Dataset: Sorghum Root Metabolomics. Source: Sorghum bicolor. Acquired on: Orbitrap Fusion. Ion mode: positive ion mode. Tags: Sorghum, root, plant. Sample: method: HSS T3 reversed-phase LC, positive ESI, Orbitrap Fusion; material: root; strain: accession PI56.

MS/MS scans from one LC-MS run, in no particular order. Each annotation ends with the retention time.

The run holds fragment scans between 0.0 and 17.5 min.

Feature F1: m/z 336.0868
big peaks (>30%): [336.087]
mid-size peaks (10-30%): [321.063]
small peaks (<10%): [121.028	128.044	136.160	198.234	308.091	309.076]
The ion is C19H14NO5+. (p = 1.00). Retention 11.03 min.
Peak assignments: m/z 336.087 precursor | m/z 321.063 C18H11NO5+• | m/z 309.076 C18H13O5+ (loss of HCN) | m/z 308.091 C18H14NO4+ (loss of CO) | m/z 121.028 C7H5O2+
Possible structures for C19H13NO5 [M+H]+ (probability): COc1cc(C)cc2c(=O)[nH]c3c(c12)C(=O)c1cccc(O)c1C3=O (13%) | something else (87%)

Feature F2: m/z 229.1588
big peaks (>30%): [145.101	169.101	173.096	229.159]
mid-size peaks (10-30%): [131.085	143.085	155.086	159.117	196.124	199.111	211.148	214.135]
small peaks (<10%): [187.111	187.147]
The ion is C16H21O+. (p = 1.00). Retention 10.92 min.
Peak assignments: m/z 229.159 precursor | m/z 214.135 C15H18O+• | m/z 211.148 C16H19+ (loss of H2O) | m/z 199.111 C14H15O+ (loss of C2H6) | m/z 196.124 C15H16+• | m/z 187.147 C14H19+ (loss of C2H2O) | m/z 187.111 C13H15O+ (loss of C3H6) | m/z 173.096 C12H13O+ (loss of C4H8) | m/z 169.101 C13H13+ (loss of C3H8O) | m/z 159.117 C12H15+ (loss of C4H6O) | m/z 155.086 C12H11+ (loss of C4H10O) | m/z 145.101 C11H13+ (loss of C5H8O) | m/z 143.085 C11H11+ (loss of C5H10O) | m/z 131.085 C10H11+ (loss of C6H10O)

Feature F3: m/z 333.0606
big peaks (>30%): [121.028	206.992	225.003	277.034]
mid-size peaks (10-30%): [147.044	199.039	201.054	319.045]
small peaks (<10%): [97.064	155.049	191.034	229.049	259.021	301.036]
The ion is C16H13O8+. (p = 0.99). Retention 10.82 min.
Peak assignments: m/z 277.034 C13H9O7+ (loss of C3H4O) | m/z 229.049 C13H9O4+ | m/z 225.003 C9H5O7+ | m/z 201.054 C12H9O3+ | m/z 199.039 C12H7O3+ | m/z 191.034 C10H7O4+ | m/z 155.049 C11H7O+ | m/z 147.044 C9H7O2+ | m/z 121.028 C7H5O2+

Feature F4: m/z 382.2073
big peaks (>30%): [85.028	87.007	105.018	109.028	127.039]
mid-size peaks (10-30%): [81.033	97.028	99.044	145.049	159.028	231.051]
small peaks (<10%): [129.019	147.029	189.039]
Likely formula C16H28O9 ([M+NH4]+, ion C16H32NO9+). (p = 1.00). Retention 10.85 min.
Peak assignments: m/z 189.039 C7H9O6+ | m/z 159.028 C6H7O5+ | m/z 145.049 C6H9O4+ | m/z 127.039 C6H7O3+ | m/z 109.028 C6H5O2+ | m/z 105.018 C3H5O4+ | m/z 99.044 C5H7O2+ | m/z 97.028 C5H5O2+ | m/z 87.007 C3H3O3+ | m/z 85.028 C4H5O2+ | m/z 81.033 C5H5O+

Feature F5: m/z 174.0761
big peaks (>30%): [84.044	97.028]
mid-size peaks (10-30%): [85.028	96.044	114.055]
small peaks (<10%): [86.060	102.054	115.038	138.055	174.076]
The ion is C7H12NO4+. (p = 1.00). Retention 10.38 min.
Peak assignments: m/z 174.076 precursor | m/z 115.038 C5H7O3+ (loss of C2H5NO) | m/z 114.055 C5H8NO2+ (loss of C2H4O2) | m/z 102.054 C4H8NO2+ (loss of C3H4O2) | m/z 97.028 C5H5O2+ (loss of C2H7NO2) | m/z 96.044 C5H6NO+ (loss of C2H6O3) | m/z 85.028 C4H5O2+ (loss of C3H7NO2) | m/z 84.044 C4H6NO+ (loss of C3H6O3)

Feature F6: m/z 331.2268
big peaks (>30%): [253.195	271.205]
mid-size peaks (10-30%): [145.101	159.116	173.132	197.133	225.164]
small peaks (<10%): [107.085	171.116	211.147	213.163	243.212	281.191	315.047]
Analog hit: androstanedione | CC12CCC3C(CCC4CC(=O)CCC43C)C1CCC2=O | [M+H]+ | delta +42.0106 | +C2H2O. (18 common, 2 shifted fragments) That gives C21H30O3 ([M+H]+). The formula is firmer than the structure. Retention 10.53 min.
Peak assignments: m/z 271.205 C19H27O+ (loss of C2H4O2) | m/z 253.195 C19H25+ (loss of C2H6O3) | m/z 213.163 C16H21+ | m/z 211.147 C16H19+ | m/z 197.133 C15H17+ | m/z 173.132 C13H17+ | m/z 171.116 C13H15+ | m/z 159.116 C12H15+ | m/z 145.101 C11H13+ | m/z 107.085 C8H11+

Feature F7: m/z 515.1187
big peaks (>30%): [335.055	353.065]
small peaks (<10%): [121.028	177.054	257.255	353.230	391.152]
Best ion formula, uncertain: C25H23O12+. (p = 0.80). Retention 11.22 min.
Peak assignments: m/z 353.065 C19H13O7+ | m/z 335.055 C19H11O6+ | m/z 177.054 C10H9O3+

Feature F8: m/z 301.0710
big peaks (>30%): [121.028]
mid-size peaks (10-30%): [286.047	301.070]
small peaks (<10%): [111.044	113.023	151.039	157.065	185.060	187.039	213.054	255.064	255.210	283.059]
The ion is C16H13O6+. (p = 1.00). Retention 10.23 min.
Peak assignments: m/z 301.070 precursor | m/z 286.047 C15H10O6+• | m/z 255.064 C15H11O4+ (loss of CH2O2) | m/z 213.054 C13H9O3+ (loss of C3H4O3) | m/z 187.039 C11H7O3+ | m/z 121.028 C7H5O2+

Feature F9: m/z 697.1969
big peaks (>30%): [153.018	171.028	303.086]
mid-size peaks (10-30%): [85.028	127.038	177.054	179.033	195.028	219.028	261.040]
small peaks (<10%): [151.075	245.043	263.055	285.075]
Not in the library, but it fragments like Hesperidin (COc1ccc(C2CC(=O)c3c(O)cc(OC4OC(COC5OC(C)C(O)C(O)C5O)C(O)C(O)C4O)cc3O2)cc1O) offset by +86.0004 = +C3H2O3. 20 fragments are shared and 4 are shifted. Likely C31H36O18, observed as [M+H]+. The scaffold is a hypothesis. Retention 10.10 min.
Peak assignments: m/z 303.086 C16H15O6+ | m/z 285.075 C16H13O5+ | m/z 263.055 C13H11O6+ | m/z 261.040 C13H9O6+ | m/z 245.043 C13H9O5+ | m/z 219.028 C11H7O5+ | m/z 195.028 C9H7O5+ | m/z 179.033 C9H7O4+ | m/z 177.054 C10H9O3+ | m/z 171.028 C7H7O5+ | m/z 153.018 C7H5O4+ | m/z 151.075 C9H11O2+ | m/z 85.028 C4H5O2+

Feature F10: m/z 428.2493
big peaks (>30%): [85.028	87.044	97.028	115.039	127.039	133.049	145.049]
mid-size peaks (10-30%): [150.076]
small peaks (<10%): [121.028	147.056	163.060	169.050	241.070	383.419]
Likely formula C18H34O10 ([M+NH4]+, ion C18H38NO10+). Class: Fatty Acyls. (p = 0.97). Retention 9.82 min.
Peak assignments: m/z 169.050 C8H9O4+ | m/z 163.060 C6H11O5+ | m/z 150.076 C5H12NO4+ | m/z 145.049 C6H9O4+ | m/z 133.049 C5H9O4+ | m/z 127.039 C6H7O3+ | m/z 121.028 C7H5O2+ | m/z 115.039 C5H7O3+ | m/z 97.028 C5H5O2+ | m/z 87.044 C4H7O2+ | m/z 85.028 C4H5O2+

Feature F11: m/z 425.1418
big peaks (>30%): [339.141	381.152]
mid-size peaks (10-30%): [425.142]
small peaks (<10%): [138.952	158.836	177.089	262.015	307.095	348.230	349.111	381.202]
Likely formula C18H26O10 ([M+Na]+, ion C18H26NaO10+). (p = 0.97). Retention 9.77 min.
Peak assignments: m/z 425.142 precursor | m/z 381.152 C17H26NaO8+ (loss of CO2) | m/z 349.111 C14H21O10+ (loss of C4H5Na) | m/z 177.089 C9H14NaO2+

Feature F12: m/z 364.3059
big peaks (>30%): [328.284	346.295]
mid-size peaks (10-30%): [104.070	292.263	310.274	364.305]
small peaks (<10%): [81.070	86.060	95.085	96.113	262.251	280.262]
Likely formula C19H41NO5 ([M+H]+, ion C19H42NO5+). (p = 0.97). Retention 10.39 min.
Peak assignments: m/z 364.305 precursor | m/z 346.295 C19H40NO4+ (loss of H2O) | m/z 328.284 C19H38NO3+ (loss of 2 H2O) | m/z 310.274 C19H36NO2+ (loss of 3 H2O) | m/z 292.263 C19H34NO+ (loss of H8O4) | m/z 104.070 C4H10NO2+ | m/z 86.060 C4H8NO+
Possible structures for C19H41NO5 [M+H]+ (probability): 1-amino-11,15-dimethylheptadeca-2,4,5,13,14-pentol, CCC(C)C(O)C(O)CC(C)CCCCCC(O)C(O)CC(O)CN (13%) | something else (87%)
